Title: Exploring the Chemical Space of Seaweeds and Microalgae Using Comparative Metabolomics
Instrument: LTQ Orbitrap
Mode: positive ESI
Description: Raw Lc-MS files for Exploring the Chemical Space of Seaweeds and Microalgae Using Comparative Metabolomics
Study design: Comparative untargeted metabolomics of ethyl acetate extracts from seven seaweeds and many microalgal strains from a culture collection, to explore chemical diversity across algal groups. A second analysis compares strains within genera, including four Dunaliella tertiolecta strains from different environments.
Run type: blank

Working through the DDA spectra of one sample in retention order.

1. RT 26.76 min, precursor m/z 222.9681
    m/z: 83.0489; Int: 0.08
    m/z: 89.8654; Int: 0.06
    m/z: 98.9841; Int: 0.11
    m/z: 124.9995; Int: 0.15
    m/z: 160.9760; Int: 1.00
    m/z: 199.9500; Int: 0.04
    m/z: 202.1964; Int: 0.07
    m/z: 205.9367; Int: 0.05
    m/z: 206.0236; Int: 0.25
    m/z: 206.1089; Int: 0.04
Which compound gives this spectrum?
The ion is C4H10Cl2O4P+. May be an in-source fragment.

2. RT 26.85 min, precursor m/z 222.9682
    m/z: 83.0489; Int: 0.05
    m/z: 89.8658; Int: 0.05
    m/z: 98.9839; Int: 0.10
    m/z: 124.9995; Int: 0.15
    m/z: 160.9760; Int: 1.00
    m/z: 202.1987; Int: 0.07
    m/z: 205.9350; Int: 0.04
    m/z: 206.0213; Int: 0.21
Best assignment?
The ion is C4H10Cl2O4P+. May be an in-source fragment.

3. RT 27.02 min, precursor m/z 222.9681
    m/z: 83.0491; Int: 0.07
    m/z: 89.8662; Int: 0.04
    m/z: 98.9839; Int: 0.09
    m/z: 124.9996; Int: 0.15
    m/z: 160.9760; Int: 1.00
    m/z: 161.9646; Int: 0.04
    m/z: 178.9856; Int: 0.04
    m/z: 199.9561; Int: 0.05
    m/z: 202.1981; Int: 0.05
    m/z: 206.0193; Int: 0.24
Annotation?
The ion is C4H10Cl2O4P+. May be an in-source fragment.

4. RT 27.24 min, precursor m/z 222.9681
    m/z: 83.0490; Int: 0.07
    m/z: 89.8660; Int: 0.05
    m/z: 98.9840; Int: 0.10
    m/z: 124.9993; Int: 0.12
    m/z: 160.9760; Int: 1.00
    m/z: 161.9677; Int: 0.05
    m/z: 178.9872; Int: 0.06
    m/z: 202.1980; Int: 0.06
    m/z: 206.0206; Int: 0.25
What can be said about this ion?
The ion is C4H10Cl2O4P+. May be an in-source fragment.

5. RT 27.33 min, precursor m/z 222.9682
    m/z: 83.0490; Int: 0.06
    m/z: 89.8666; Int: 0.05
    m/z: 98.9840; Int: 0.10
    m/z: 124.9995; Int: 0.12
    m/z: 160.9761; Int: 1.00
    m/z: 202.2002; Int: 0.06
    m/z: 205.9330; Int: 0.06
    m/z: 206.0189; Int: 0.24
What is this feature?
The ion is C4H10Cl2O4P+. May be an in-source fragment.

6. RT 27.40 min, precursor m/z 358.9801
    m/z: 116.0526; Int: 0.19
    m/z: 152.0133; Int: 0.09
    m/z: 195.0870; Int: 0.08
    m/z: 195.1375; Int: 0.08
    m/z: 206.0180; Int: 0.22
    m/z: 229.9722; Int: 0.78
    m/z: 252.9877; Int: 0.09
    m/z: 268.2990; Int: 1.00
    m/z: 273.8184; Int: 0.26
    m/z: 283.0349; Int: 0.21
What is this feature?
Unknown.

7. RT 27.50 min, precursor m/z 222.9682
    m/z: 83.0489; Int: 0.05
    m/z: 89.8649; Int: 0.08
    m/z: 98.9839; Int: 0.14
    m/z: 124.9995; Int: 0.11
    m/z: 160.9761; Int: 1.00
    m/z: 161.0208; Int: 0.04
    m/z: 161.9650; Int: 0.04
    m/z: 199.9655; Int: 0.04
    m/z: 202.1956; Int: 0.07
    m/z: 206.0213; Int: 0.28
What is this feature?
The ion is C4H10Cl2O4P+. May be an in-source fragment.

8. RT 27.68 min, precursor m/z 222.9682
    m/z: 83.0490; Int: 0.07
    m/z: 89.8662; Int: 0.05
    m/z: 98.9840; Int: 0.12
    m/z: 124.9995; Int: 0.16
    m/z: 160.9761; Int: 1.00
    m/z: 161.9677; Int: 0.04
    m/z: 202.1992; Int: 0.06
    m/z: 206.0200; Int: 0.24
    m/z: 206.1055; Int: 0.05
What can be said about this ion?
The ion is C4H10Cl2O4P+. May be an in-source fragment.

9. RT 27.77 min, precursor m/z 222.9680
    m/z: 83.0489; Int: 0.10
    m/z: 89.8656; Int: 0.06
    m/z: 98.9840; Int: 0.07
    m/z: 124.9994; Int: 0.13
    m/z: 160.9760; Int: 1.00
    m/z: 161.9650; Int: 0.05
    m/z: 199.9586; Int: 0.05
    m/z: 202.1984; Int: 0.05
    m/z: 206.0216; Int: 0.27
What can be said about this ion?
The ion is C4H10Cl2O4P+. May be an in-source fragment.

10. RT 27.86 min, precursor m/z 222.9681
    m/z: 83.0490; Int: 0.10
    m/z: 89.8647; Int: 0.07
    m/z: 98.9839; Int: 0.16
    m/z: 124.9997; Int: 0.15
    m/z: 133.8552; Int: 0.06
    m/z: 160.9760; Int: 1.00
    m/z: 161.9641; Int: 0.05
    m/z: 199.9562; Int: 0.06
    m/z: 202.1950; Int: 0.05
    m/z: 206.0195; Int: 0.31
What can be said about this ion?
The ion is C4H10Cl2O4P+. May be an in-source fragment.

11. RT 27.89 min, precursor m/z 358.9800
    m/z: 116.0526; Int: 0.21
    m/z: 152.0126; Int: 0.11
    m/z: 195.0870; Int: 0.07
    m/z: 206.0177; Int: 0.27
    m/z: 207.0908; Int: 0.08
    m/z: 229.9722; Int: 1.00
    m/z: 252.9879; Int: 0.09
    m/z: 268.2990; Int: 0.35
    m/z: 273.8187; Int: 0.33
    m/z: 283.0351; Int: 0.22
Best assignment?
Unassigned.

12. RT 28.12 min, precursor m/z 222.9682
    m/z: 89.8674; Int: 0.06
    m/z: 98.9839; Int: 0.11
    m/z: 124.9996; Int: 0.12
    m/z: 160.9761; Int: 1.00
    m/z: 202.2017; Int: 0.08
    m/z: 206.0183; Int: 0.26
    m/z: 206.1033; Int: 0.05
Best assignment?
The ion is C4H10Cl2O4P+. May be an in-source fragment.

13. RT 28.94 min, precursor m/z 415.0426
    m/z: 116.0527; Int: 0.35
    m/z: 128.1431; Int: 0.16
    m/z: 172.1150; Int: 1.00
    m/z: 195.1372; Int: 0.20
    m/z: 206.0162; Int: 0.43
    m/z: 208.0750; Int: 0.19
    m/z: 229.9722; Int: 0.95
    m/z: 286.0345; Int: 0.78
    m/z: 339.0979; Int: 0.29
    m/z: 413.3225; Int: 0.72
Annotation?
Unknown.

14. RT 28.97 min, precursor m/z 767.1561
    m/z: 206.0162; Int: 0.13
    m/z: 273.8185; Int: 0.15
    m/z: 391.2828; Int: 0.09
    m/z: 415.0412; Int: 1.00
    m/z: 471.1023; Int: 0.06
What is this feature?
Unassigned.

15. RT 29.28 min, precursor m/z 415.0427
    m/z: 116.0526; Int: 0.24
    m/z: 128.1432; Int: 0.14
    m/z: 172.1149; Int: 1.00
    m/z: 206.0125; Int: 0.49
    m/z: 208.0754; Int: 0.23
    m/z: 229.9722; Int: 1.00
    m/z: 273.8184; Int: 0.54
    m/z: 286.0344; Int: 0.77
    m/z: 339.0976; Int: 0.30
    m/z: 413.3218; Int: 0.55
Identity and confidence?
Unknown.

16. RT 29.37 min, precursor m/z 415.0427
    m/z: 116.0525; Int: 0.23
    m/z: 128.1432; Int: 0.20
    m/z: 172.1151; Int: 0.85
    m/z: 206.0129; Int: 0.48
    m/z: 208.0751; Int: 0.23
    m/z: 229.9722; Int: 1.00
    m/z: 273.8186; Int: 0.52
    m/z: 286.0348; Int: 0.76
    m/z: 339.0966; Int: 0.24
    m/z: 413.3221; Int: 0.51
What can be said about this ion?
Unassigned.

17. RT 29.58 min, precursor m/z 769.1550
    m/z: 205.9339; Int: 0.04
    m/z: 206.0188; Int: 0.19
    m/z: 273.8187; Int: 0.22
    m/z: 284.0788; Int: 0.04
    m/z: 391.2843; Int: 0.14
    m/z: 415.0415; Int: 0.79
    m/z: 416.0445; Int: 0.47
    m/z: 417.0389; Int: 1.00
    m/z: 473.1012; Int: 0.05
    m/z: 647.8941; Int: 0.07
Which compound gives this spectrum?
No confident match or formula.

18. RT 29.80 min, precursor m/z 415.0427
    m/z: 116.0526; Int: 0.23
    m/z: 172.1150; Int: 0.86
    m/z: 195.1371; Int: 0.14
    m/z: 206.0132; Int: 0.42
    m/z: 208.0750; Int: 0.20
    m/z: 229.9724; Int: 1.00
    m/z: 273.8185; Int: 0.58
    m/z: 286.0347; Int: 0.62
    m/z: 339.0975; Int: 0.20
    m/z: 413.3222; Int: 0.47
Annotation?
No confident match or formula.

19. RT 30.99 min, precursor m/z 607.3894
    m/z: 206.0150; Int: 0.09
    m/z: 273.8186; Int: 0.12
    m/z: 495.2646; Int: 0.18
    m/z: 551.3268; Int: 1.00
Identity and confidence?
No confident match or formula.

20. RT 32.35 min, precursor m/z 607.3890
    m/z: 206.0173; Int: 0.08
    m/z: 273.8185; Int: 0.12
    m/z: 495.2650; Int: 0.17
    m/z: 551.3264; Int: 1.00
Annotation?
Unassigned.

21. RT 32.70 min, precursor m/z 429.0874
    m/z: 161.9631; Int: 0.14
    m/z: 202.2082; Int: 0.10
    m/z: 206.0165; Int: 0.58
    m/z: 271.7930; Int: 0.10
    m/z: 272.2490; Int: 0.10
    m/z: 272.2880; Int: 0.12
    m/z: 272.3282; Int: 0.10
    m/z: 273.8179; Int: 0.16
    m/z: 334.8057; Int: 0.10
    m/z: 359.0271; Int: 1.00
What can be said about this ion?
Unassigned.

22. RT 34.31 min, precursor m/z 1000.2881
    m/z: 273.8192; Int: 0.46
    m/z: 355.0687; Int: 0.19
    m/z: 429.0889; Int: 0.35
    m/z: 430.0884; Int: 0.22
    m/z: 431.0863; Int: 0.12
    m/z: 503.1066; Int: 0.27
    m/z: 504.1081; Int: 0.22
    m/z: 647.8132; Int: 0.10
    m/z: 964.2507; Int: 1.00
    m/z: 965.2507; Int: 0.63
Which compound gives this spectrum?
Unassigned.

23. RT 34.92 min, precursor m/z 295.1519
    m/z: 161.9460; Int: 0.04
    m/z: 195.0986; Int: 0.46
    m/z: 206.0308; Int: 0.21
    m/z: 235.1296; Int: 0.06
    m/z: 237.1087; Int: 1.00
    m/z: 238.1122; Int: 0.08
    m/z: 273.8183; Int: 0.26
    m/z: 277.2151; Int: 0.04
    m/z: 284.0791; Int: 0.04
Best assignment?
No confident match or formula.

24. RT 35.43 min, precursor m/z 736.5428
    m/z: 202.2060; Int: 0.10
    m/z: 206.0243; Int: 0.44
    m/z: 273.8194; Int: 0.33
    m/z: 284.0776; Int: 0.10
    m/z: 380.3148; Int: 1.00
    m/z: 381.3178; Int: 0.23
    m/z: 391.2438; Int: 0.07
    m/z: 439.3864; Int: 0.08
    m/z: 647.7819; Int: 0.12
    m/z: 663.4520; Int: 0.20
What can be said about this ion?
No annotation.

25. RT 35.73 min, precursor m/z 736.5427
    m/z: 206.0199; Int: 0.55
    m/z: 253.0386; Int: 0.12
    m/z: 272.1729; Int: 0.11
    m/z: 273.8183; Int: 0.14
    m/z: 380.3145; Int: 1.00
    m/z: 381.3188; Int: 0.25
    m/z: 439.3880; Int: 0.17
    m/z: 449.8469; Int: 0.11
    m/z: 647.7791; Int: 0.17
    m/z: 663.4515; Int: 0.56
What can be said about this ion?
Not annotated.

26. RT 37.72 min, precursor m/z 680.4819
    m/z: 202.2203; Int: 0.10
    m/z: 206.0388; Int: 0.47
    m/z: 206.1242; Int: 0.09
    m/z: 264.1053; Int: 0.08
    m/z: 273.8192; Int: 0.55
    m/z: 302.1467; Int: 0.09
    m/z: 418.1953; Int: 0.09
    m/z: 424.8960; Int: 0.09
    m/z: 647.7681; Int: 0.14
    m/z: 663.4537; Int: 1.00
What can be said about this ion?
Unassigned.

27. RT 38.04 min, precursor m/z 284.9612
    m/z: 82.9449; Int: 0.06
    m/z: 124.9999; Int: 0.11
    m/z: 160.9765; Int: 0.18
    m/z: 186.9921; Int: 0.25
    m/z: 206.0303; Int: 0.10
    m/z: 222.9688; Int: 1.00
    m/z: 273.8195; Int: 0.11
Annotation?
C6H12Cl3O4P, [M+H]+: Tris(2-chloroethyl) phosphate or an isomer (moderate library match). C(Cl)COP(=O)(OCCCl)OCCCl. Belongs to Organic acids and derivatives / Organic phosphoric acids and derivatives.

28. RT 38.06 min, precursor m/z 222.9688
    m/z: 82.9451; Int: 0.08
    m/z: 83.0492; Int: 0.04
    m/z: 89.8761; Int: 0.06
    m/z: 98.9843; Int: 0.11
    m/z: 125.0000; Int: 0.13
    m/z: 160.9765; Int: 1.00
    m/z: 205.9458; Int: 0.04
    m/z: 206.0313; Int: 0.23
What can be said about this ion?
The ion is C4H10Cl2O4P+. May be an in-source fragment.

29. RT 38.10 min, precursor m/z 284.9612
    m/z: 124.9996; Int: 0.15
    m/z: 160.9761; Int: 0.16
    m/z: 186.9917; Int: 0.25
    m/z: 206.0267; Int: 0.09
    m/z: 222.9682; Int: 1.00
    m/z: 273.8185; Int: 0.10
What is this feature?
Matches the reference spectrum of Tris(2-chloroethyl) phosphate. Formula C6H12Cl3O4P, ion [M+H]+, structure O=P(OCCCl)(OCCCl)OCCCl. Belongs to Organic acids and derivatives > Organic phosphoric acids and derivatives.

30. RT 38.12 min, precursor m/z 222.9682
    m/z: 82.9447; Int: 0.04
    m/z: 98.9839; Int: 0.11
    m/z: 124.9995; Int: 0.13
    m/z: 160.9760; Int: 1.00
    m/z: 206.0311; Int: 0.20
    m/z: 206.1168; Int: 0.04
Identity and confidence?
The ion is C4H10Cl2O4P+. May be an in-source fragment.

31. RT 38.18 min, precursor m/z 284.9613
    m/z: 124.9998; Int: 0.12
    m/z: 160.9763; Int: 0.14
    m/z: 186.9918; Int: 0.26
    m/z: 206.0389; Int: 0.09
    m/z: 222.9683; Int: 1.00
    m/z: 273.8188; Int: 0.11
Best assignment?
Level 2: Tris(2-chloroethyl) phosphate | C6H12Cl3O4P | [M+H]+ | O=P(OCCCl)(OCCCl)OCCCl. Compound class: Organic acids and derivatives > Organic phosphoric acids and derivatives.

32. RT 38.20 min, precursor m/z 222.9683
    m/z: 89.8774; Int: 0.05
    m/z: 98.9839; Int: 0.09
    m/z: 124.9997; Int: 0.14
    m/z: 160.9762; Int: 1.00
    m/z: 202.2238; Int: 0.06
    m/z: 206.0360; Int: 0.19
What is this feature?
The ion is C4H10Cl2O4P+. May be an in-source fragment.

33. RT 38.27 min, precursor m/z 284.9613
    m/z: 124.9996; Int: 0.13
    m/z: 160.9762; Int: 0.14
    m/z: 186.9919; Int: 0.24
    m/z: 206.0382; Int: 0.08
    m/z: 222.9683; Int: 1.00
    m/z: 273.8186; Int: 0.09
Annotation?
Putatively Tris(2-chloroethyl) phosphate (C6H12Cl3O4P, [M+H]+): ClCCOP(=O)(OCCCl)OCCCl. (Organic phosphoric acids and derivatives)

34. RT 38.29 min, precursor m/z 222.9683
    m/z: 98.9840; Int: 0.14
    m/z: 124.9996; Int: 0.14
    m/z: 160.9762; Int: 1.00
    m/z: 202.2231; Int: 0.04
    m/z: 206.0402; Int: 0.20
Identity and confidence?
The ion is C4H10Cl2O4P+. May be an in-source fragment.

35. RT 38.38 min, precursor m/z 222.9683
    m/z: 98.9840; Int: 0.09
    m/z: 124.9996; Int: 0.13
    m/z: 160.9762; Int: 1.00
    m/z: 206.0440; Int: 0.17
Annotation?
The ion is C4H10Cl2O4P+. May be an in-source fragment.

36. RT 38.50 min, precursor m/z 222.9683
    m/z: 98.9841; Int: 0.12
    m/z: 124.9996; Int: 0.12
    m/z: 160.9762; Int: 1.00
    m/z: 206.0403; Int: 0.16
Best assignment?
The ion is C4H10Cl2O4P+. May be an in-source fragment.

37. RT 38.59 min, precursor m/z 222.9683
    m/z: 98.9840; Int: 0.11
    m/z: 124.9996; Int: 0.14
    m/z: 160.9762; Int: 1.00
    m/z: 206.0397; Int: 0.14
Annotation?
The ion is C4H10Cl2O4P+. May be an in-source fragment.

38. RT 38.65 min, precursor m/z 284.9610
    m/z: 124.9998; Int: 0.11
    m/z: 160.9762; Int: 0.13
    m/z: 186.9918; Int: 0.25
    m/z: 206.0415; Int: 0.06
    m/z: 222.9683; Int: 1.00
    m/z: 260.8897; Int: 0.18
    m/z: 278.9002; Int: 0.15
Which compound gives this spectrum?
Tris(2-chloroethyl) phosphate, C6H12Cl3O4P, [M+H]+, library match (level 2). SMILES O=P(OCCCl)(OCCCl)OCCCl. Class: Organic acids and derivatives / Organic phosphoric acids and derivatives.
